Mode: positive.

Scan(Id=1, PrecursorMz=255.1017, PrecursorCharge="1+", mz_array=[53.039, 55.054, 57.070, 69.070, 81.070, 84.081, 93.070, 95.049, 103.054, 105.034, 107.086, 109.101, 121.101, 131.049, 177.054, 194.073, 209.096, 255.101], intensity_array=[59, 52, 62, 68, 65, 61, 51, 64, 52, 999, 53, 43, 41, 60, 116, 114, 789, 248], assignment=["C4H5+", "", "", "", "", "", "C7H9+", "C6H7O+", "C8H7+", "C7H5O+ benzoyl", "", "", "", "C9H7O+", "C10H9O3+ (*C(=O)c1cccc(C(C)C(=O)O)c1)", "C14H10O+•", "C15H13O+ (loss of CH2O2)", "C16H15O3+ precursor"])
Call: C16H14O3, seen as [M+H]+. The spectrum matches Ketoprofen, CC(C(=O)O)c1cccc(C(=O)c2ccccc2)c1 (MSI level 2). It comes off at 3.6 min.

Scan(Id=2, PrecursorMz=253.1800, PrecursorCharge="1+", mz_array=[57.070, 67.054, 79.054, 81.070, 93.070, 95.049, 95.085, 97.029, 98.985, 99.044, 123.044, 141.055, 151.112, 170.874, 179.107, 197.117, 235.111, 253.180], intensity_array=[559, 79, 51, 93, 55, 102, 73, 224, 48, 53, 163, 511, 83, 47, 204, 999, 41, 355], assignment=["C4H9+", "C5H7+", "C6H7+", "C6H9+", "C7H9+", "C6H7O+", "C7H11+", "C5H5O2+", "", "C5H7O2+", "C7H7O2+", "C7H9O3+", "C10H15O+", "", "C11H15O2+ (loss of C4H10O)", "C11H17O3+ (loss of C4H8)", "", "C15H25O3+ precursor"])
Call: C15H25O3+; most likely C15H24O3 as [M+H]+. No structure assigned. It comes off at 3.6 min.
Ranked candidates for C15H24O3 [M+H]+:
  0.09 5,7-ditert-butyl-8-oxabicyclo[3.2.1]octane-3,6-dione, CC(C)(C)C1C(=O)C2(C(C)(C)C)CC(=O)CC1O2
  0.04 CC(C)(C)CC(=O)C=CC=CC(=O)OC(C)(C)C (in silico)
  0.87 other

Scan(Id=3, PrecursorMz=283.1081, PrecursorCharge="1+", mz_array=[55.054, 57.070, 67.054, 69.070, 81.070, 83.085, 84.081, 93.069, 95.085, 96.045, 109.102, 118.065, 143.073, 144.081, 146.060, 170.060, 188.071, 283.108], intensity_array=[43, 68, 46, 75, 59, 45, 39, 39, 66, 136, 38, 350, 37, 183, 797, 54, 999, 103], assignment=["C4H7+", "C4H9+", "C5H7+", "C5H9+", "C6H9+", "", "", "", "", "C5H6NO+", "", "C8H8N+", "", "C10H10N+", "C9H8NO+", "C11H8NO+", "C11H10NO2+ (loss of C5H5NO)", "C16H15N2O3+ precursor"])
Call: The ion is C16H15N2O3+. It comes off at 3.6 min.
Ranked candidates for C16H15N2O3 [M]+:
  0.23 O=C(O)C(Cc1c[nH]c2ccccc12)[n+]1cccc(O)c1 (in silico)
  0.77 other

Scan(Id=4, PrecursorMz=332.1409, PrecursorCharge="1+", mz_array=[70.065, 176.074, 189.046, 189.082, 191.062, 203.061, 204.069, 205.077, 219.092, 227.103, 231.056, 231.092, 245.108, 268.145, 286.136, 288.151, 314.129, 332.140], intensity_array=[28, 23, 44, 18, 28, 133, 110, 103, 15, 16, 121, 76, 431, 79, 20, 490, 45, 999], assignment=["C4H8N+", "", "C10H6FN2O+", "", "C10H8FN2O+", "", "", "", "", "", "C12H8FN2O2+", "C16H11N2+", "", "", "C16H17FN3O+ (loss of CH2O2)", "C16H19FN3O+ (loss of CO2)", "C17H17FN3O2+ (loss of H2O)", "C17H19FN3O3+ precursor"])
Call: The ion is C17H19FN3O3+. Class: Quinolines and derivatives. It comes off at 3.7 min.

Scan(Id=5, PrecursorMz=124.0396, PrecursorCharge="1+", mz_array=[68.049, 83.060, 96.044, 112.039, 122.023, 124.039], intensity_array=[16, 21, 107, 282, 19, 999], assignment=["C4H6N+ (loss of C2O2)", "", "C5H6NO+ (loss of CO)", "", "", "C6H6NO2+ precursor"])
Call: C6H6NO2+; most likely C6H5NO2 as [M+H]+. No structure assigned. Class: Pyridines and derivatives. It comes off at 3.7 min.
Ranked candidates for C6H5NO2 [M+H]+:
  0.08 5-hydroxypyridine-2-carbaldehyde, O=Cc1ccc(O)cn1
  0.04 3H-dioxolo[4,3-b]pyridine, c1cnc2c(c1)OOC2
  0.04 Picolinic acid, O=C(O)c1ccccn1
  0.84 other

Scan(Id=6, PrecursorMz=136.0760, PrecursorCharge="1+", mz_array=[91.054, 136.076], intensity_array=[999, 229], assignment=["C7H7+ (loss of CH3NO)", ""])
Call: The ion is C8H10NO+. Class: Benzene and substituted derivatives. May be an in-source fragment. It comes off at 3.6 min.

Scan(Id=7, PrecursorMz=134.0814, PrecursorCharge="1+", mz_array=[51.940, 56.050, 57.034, 68.049, 79.055, 86.060, 87.044, 87.992, 104.071, 106.066, 106.072, 116.071, 134.081], intensity_array=[26, 159, 253, 58, 29, 195, 30, 23, 188, 110, 27, 235, 999], assignment=["", "C3H6N+ (loss of C2H6O3)", "C3H5O+ (loss of C2H7NO2)", "C4H6N+ (loss of CH6O3)", "", "C4H8NO+ (loss of CH4O2)", "C4H7O2+ (loss of CH5NO)", "", "C4H10NO2+ (loss of CH2O)", "", "", "C5H10NO2+ (loss of H2O)", "C5H12NO3+ precursor"])
Call: C5H12NO3+; most likely C5H11NO3 as [M+H]+. No structure assigned. It comes off at 3.6 min.
Ranked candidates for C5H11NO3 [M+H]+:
  0.30 [4-(hydroxymethyl)-1,3-oxazolidin-4-yl]methanol, OCC1(CO)COCN1
  0.05 6-amino-1,3-dioxepan-5-ol, NC1COCOCC1O
  0.65 other

Scan(Id=8, PrecursorMz=458.2654, PrecursorCharge="1+", mz_array=[50.918, 58.065, 70.065, 72.081, 84.081, 100.076, 107.049, 112.112, 123.044, 149.060, 165.054, 205.134, 206.118, 220.132, 221.129, 222.112, 441.238, 458.265], intensity_array=[44, 36, 40, 733, 73, 72, 387, 51, 244, 65, 143, 81, 452, 38, 98, 526, 69, 999], assignment=["", "C3H8N+", "C4H8N+", "C4H10N+", "C5H10N+", "C5H10NO+", "C7H7O+", "C7H14N+", "C7H7O2+", "C9H9O2+", "C9H9O3+", "C12H17N2O+", "C12H16NO2+", "C13H18NO2+", "C12H17N2O2+", "C12H16NO3+", "C25H33N2O5+ (loss of NH3)", "C25H36N3O5+ precursor"])
Call: C25H36N3O5+; most likely C25H35N3O5 as [M+H]+. No structure assigned. It comes off at 3.6 min.
Ranked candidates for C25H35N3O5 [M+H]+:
  0.10 NCCCCN(CCCNC(=O)CCc1ccc(O)cc1)C(=O)CCc1ccc(O)c(O)c1 (in silico)
  0.06 NCCCCN(CCCNC(=O)CCc1ccc(O)c(O)c1)C(=O)CCc1ccc(O)cc1 (in silico)
  0.84 other

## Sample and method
Source: Mus musculus
Acquired on: Q Exactive
Method: Q Exactive
Material: feces
Strain: C57BL/6J
Project: Hyperglycemic Gut Antibiotic Resilience
